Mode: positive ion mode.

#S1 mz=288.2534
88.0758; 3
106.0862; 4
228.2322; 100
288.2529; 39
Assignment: Composition C16H34NO3+; not identified further. It comes off at 8.6 min.

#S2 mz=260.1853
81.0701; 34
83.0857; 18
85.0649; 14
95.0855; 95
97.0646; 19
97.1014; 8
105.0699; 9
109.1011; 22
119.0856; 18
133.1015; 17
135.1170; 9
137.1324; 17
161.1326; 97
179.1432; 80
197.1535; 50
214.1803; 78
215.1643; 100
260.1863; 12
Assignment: Composition C13H26NO4+; not identified further. It comes off at 8.6 min.

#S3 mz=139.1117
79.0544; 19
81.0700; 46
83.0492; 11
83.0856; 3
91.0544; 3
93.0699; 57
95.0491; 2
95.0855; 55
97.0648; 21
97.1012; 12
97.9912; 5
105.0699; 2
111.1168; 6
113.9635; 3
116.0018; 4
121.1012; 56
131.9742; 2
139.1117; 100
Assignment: Composition C9H15O+; not identified further. It comes off at 8.7 min.

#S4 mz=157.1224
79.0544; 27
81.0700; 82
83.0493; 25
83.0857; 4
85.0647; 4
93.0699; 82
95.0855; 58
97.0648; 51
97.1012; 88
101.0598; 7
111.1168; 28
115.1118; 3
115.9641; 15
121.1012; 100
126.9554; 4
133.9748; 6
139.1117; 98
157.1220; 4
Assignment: C9H17O2+; most likely C9H16O2 as [M+H]+. No structure assigned. It comes off at 8.7 min.
Possible structures for C9H16O2 [M+H]+ (probability): 0.18 3-Methyl-4-octanolide, CCCCC1OC(=O)CC1C; 0.06 4,4-dimethyl-5-propan-2-yloxolan-2-one, CC(C)C1OC(=O)CC1(C)C; 0.05 4-butyl-4-methyloxolan-2-one, CCCCC1(C)COC(=O)C1; 0.71 something else

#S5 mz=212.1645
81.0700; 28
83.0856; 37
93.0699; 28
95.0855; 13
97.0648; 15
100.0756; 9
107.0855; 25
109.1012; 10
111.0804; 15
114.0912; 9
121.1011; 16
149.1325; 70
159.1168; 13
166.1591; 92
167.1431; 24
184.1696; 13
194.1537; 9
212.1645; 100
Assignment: Composition C12H22NO2+; not identified further. It comes off at 8.7 min.

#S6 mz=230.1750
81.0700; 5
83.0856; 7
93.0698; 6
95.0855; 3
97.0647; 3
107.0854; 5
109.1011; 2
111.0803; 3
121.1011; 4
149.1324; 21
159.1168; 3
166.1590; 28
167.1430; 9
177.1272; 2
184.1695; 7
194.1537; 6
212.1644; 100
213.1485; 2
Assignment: C12H24NO3+; most likely C12H23NO3 as [M+H]+. No structure assigned. It comes off at 8.7 min.
Possible structures for C12H23NO3 [M+H]+ (probability): 0.21 12-amino-12-oxododecanoic acid, NC(=O)CCCCCCCCCCC(=O)O (in silico); 0.79 something else

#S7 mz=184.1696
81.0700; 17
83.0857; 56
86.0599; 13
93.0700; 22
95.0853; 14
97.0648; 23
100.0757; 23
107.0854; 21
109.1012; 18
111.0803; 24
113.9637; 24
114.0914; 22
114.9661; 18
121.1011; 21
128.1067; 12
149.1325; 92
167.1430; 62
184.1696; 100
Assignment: Composition C11H22NO+; not identified further. It comes off at 8.7 min.

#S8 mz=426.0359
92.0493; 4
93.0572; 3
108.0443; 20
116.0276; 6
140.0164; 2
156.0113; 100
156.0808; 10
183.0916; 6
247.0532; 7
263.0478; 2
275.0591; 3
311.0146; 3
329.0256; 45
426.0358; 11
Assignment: C15H16N5O4S3+; most likely C15H15N5O4S3 as [M+H]+. No structure assigned. It comes off at 8.7 min.
Possible structures for C15H15N5O4S3 [M+H]+ (probability): 0.22 Cc1nnc(NS(=O)(=O)c2ccc(NS(=O)(=O)c3ccc(N)cc3)cc2)s1 (in silico); 0.78 something else

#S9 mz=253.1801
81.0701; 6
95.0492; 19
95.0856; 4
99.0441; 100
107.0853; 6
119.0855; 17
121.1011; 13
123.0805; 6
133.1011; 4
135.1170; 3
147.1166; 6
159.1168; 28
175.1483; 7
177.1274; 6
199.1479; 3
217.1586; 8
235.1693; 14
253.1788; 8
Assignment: C15H25O3+; most likely C15H24O3 as [M+H]+. No structure assigned. It comes off at 8.8 min.
Possible structures for C15H24O3 [M+H]+ (probability): 0.11 CC(=O)CCC(=O)C=CC(CCC(C)=O)C(C)C (in silico); 0.07 7-methylidene-10-oxo-4-propan-2-ylundec-5-enoic acid, C=C(C=CC(CCC(=O)O)C(C)C)CCC(C)=O; 0.82 something else

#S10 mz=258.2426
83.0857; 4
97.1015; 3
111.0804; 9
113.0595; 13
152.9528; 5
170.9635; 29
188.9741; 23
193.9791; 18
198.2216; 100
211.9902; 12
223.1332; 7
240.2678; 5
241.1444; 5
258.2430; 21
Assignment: C15H32NO2+; most likely C15H31NO2 as [M+H]+. No structure assigned. It comes off at 8.8 min.

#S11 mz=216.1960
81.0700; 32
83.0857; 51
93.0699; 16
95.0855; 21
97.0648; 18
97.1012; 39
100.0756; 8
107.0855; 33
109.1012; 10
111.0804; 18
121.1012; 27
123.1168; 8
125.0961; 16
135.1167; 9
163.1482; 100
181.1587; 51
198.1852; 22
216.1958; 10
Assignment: Composition C12H26NO2+; not identified further. It comes off at 8.8 min.

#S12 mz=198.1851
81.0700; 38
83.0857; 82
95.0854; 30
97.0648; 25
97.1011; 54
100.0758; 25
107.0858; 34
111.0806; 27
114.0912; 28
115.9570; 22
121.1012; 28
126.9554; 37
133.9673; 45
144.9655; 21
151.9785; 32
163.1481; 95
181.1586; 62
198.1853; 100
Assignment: Composition C12H24NO+; not identified further. It comes off at 8.8 min.

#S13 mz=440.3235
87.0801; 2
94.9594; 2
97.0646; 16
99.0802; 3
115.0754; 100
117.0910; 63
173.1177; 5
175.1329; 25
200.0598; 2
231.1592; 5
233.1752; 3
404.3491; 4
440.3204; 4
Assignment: C21H46NO8+; most likely C21H42O8 as [M+NH4]+. No structure assigned. Class: Organooxygen compounds. It comes off at 8.8 min.
Possible structures for C21H42O8 [M+NH4]+ (probability): 0.13 CC(O)COC(C)COC(C)COC(C)COC(C)COC(C)COCC1CO1 (in silico); 0.87 something else

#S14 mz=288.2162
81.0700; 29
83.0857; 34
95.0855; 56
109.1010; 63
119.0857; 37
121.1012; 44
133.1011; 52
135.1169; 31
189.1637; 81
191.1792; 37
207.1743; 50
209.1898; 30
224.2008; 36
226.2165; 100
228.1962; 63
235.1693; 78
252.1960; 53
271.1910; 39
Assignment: Composition C15H30NO4+; not identified further. It comes off at 8.9 min.

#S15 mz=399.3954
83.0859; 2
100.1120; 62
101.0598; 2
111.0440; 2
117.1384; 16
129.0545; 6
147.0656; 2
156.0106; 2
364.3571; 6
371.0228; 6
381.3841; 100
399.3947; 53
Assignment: C24H51N2O2+; most likely C24H50N2O2 as [M+H]+. No structure assigned. Class: Fatty Acyls. It comes off at 8.9 min.
Possible structures for C24H50N2O2 [M+H]+ (probability): 0.30 N-(6-aminohexyl)-12-hydroxyoctadecanamide, CCCCCCC(O)CCCCCCCCCCC(=O)NCCCCCCN; 0.04 CCCCCCCCCCCCCCCC(O)CC(=O)NCCCCCCN (in silico); 0.03 CCCCCCCCC(O)CCCCCCCCC(=O)NCCCCCCN (in silico); 0.63 something else

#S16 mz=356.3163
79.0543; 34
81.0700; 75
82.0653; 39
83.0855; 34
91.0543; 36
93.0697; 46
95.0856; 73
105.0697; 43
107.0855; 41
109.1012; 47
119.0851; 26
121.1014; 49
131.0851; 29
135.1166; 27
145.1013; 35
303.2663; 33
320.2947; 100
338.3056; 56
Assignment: C21H42NO3+; most likely C21H41NO3 as [M+H]+. No structure assigned. It comes off at 8.9 min.

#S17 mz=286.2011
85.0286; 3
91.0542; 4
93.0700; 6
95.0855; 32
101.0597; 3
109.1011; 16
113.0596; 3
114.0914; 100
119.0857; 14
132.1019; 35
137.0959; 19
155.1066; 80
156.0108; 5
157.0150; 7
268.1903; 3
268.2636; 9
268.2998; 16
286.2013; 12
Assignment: Composition C15H28NO4+; not identified further. It comes off at 8.9 min.

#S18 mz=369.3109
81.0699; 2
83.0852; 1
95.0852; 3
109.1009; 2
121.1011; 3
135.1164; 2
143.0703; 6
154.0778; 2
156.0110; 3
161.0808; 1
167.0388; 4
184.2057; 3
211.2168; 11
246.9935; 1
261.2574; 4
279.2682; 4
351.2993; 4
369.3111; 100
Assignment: Ion formula probably C21H41N2O3+. It comes off at 8.9 min.

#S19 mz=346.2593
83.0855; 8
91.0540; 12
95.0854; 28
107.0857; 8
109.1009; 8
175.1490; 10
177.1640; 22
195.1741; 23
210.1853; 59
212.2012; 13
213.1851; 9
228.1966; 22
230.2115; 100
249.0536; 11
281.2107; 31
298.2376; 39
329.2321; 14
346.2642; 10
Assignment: Composition C18H36NO5+; not identified further. It comes off at 8.9 min.

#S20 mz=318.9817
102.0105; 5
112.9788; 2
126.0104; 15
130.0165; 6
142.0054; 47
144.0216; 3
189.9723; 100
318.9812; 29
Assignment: C10H9Cl2N4O2S+; most likely C10H8Cl2N4O2S as [M+H]+. No structure assigned. Class: Benzene and substituted derivatives. It comes off at 9.0 min.
Possible structures for C10H8Cl2N4O2S [M+H]+ (probability): 0.15 Nc1ccc(S(=O)(=O)Nc2ccc(Cl)nn2)cc1Cl (in silico); 0.05 Nc1ccc(S(=O)(=O)Nc2cncc(Cl)n2)cc1Cl (in silico); 0.80 something else
